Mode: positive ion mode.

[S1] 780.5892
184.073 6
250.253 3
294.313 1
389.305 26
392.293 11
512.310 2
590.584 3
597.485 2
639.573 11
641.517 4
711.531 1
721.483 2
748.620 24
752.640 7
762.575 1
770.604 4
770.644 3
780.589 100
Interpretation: The ion is C45H83NO7P+. Likely class: Glycerophospholipids. Confidence 0.99. Retention 465 s.
Peak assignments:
m/z 184.073 C5H15NO4P+
m/z 250.253 C17H32N+
m/z 389.305 C25H41O3+
m/z 512.310 C27H47NO6P+
m/z 639.573 C43H75O3+
m/z 711.531 C41H76O7P+ loss of C4H7N
m/z 762.575 C45H81NO6P+ loss of H2O
m/z 780.589 C45H83NO7P+ precursor

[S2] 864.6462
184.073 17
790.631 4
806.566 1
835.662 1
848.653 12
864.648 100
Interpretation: [M+H]+ of PC 42:5, C50H90NO8P (rule-based lipid annotation). Sum composition; the individual chains are not resolved. Retention 471 s.
Peak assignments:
m/z 184.073 C5H15NO4P+
m/z 864.648 C50H91NO8P+ precursor

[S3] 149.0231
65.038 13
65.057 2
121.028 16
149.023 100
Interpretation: The ion is C8H5O3+. May be an in-source fragment. Confidence 0.96. Retention 487 s.
Peak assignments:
m/z 65.038 C5H5+ loss of C3O3
m/z 121.028 C7H5O2+ loss of CO
m/z 149.023 C8H5O3+ precursor

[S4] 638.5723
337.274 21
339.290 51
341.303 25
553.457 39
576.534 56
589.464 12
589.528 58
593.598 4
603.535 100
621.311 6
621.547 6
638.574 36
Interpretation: The ion is C39H76NO5+. Likely class: Glycerolipids. Confidence 1.00. Retention 493 s.
Peak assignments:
m/z 337.274 C21H37O3+
m/z 339.290 C21H39O3+
m/z 341.303 C21H41O3+
m/z 576.534 C37H70NO3+ loss of C2H6O2
m/z 603.535 C39H71O4+ loss of H2O + NH3
m/z 621.547 C39H73O5+ loss of NH3
m/z 638.574 C39H76NO5+ precursor

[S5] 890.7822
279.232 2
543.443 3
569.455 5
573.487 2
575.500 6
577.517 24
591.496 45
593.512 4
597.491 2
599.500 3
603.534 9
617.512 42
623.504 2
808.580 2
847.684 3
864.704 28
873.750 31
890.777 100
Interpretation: C55H104NO7+; most likely C55H100O7 as [M+NH4]+. No structure assigned. Likely class: Glycerolipids. Confidence 0.97. Retention 577 s.
Peak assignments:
m/z 279.232 C18H31O2+
m/z 573.487 C37H65O4+
m/z 575.500 C37H67O4+
m/z 577.517 C37H69O4+
m/z 591.496 C37H67O5+
m/z 593.512 C37H69O5+
m/z 603.534 C39H71O4+
m/z 617.512 C39H69O5+
m/z 873.750 C55H101O7+ loss of NH3
m/z 890.777 C55H104NO7+ precursor

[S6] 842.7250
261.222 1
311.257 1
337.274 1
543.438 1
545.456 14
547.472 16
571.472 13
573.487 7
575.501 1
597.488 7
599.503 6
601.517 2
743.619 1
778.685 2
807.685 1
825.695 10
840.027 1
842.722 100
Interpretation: Level 3: TG 50:5 | C53H92O6 | [M+NH4]+. Retention 588 s.
Peak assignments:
m/z 261.222 C18H29O+
m/z 311.257 C19H35O3+
m/z 337.274 C21H37O3+
m/z 543.438 C35H59O4+
m/z 545.456 C35H61O4+
m/z 547.472 C35H63O4+
m/z 571.472 C37H63O4+
m/z 573.487 C37H65O4+
m/z 575.501 C37H67O4+
m/z 597.488 C39H65O4+
m/z 599.503 C39H67O4+
m/z 601.517 C39H69O4+
m/z 743.619 C47H83O6+ loss of C6H13N
m/z 807.685 C53H91O5+ loss of H2O + NH3
m/z 825.695 C53H93O6+ loss of NH3
m/z 842.722 C53H96NO6+ precursor

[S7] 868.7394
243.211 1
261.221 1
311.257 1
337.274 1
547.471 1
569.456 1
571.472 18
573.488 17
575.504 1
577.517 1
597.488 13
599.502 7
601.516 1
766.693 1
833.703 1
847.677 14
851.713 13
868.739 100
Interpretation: Lipid: TG 52:6 (C55H94O6, [M+NH4]+). Retention 591 s.
Peak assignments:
m/z 261.221 C18H29O+
m/z 311.257 C19H35O3+
m/z 337.274 C21H37O3+
m/z 547.471 C35H63O4+
m/z 569.456 C37H61O4+
m/z 571.472 C37H63O4+
m/z 573.488 C37H65O4+
m/z 597.488 C39H65O4+
m/z 599.502 C39H67O4+
m/z 601.516 C39H69O4+
m/z 833.703 C55H93O5+ loss of H2O + NH3
m/z 851.713 C55H95O6+ loss of NH3
m/z 868.739 C55H98NO6+ precursor

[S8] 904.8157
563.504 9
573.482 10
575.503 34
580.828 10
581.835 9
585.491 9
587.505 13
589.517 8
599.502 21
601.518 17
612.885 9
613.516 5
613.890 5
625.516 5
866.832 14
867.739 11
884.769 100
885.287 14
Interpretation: Not annotated. Retention 614 s.

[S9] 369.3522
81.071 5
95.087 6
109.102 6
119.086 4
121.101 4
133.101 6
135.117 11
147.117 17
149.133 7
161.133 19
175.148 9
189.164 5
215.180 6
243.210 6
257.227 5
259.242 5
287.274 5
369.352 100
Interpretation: The ion is C27H45+. Likely class: Steroids and steroid derivatives. Confidence 1.00. Retention 646 s.
Peak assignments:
m/z 95.087 C7H11+
m/z 109.102 C8H13+
m/z 119.086 C9H11+
m/z 121.101 C9H13+
m/z 133.101 C10H13+
m/z 135.117 C10H15+
m/z 147.117 C11H15+
m/z 149.133 C11H17+
m/z 161.133 C12H17+
m/z 175.148 C13H19+
m/z 189.164 C14H21+
m/z 215.180 C16H23+
m/z 243.210 C18H27+
m/z 257.227 C19H29+
m/z 259.242 C19H31+
m/z 287.274 C21H35+ loss of C6H10
m/z 369.352 C27H45+ precursor

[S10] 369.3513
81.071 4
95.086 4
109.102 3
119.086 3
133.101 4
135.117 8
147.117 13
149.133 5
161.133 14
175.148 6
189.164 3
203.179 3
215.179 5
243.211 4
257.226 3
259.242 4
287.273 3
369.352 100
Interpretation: The ion is C27H45+. Likely class: Steroids and steroid derivatives. Confidence 1.00. Retention 663 s.
Peak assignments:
m/z 81.071 C6H9+
m/z 95.086 C7H11+
m/z 109.102 C8H13+
m/z 119.086 C9H11+
m/z 133.101 C10H13+
m/z 135.117 C10H15+
m/z 147.117 C11H15+
m/z 149.133 C11H17+
m/z 161.133 C12H17+
m/z 175.148 C13H19+
m/z 189.164 C14H21+
m/z 203.179 C15H23+
m/z 215.179 C16H23+
m/z 243.211 C18H27+
m/z 257.226 C19H29+
m/z 259.242 C19H31+
m/z 287.273 C21H35+ loss of C6H10
m/z 369.352 C27H45+ precursor

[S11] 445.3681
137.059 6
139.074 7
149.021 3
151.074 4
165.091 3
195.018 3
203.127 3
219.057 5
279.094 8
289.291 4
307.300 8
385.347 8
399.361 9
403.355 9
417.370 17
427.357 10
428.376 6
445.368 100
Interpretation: The ion is C29H49O3+. Confidence 0.97. Retention 691 s.
Peak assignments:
m/z 137.059 C8H9O2+
m/z 165.091 C10H13O2+
m/z 289.291 C21H37+
m/z 307.300 C21H39O+
m/z 385.347 C27H45O+ loss of C2H4O2
m/z 399.361 C28H47O+ loss of CH2O2
m/z 403.355 C27H47O2+ loss of C2H2O
m/z 417.370 C28H49O2+ loss of CO
m/z 427.357 C29H47O2+ loss of H2O
m/z 445.368 C29H49O3+ precursor
Chance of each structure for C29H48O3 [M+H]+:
CC(=O)Oc1cc(C)c2c(c1)CCC(C)(CCCC(C)CCCC(C)CCCC(C)C)O2, p=10%
CC(=CCC1=C(C)C(=O)C2(C)OC2(C)C1=O)CCCC(C)CCCC(C)CCCC(C)C, p=4%
something else, p=86%

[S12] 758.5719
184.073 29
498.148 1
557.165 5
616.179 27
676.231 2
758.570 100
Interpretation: Lipid: PC 34:2 (C42H80NO8P, [M+H]+). Retention 696 s.
Peak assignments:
m/z 184.073 C5H15NO4P+
m/z 758.570 C42H81NO8P+ precursor

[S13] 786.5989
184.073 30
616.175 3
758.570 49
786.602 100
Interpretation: Level 3: PC 36:2 | C44H84NO8P | [M+H]+. Retention 696 s.
Peak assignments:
m/z 184.073 C5H15NO4P+
m/z 758.570 C42H81NO8P+ loss of C2H4
m/z 786.602 C44H85NO8P+ precursor

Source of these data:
Sample origin: Mus musculus
Study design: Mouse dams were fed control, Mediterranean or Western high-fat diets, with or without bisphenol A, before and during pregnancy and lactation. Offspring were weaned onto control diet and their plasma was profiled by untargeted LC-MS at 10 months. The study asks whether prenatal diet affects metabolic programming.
Time: 10 months
Material: plasma
Treatment: maternal control diet, no BPA
Dataset: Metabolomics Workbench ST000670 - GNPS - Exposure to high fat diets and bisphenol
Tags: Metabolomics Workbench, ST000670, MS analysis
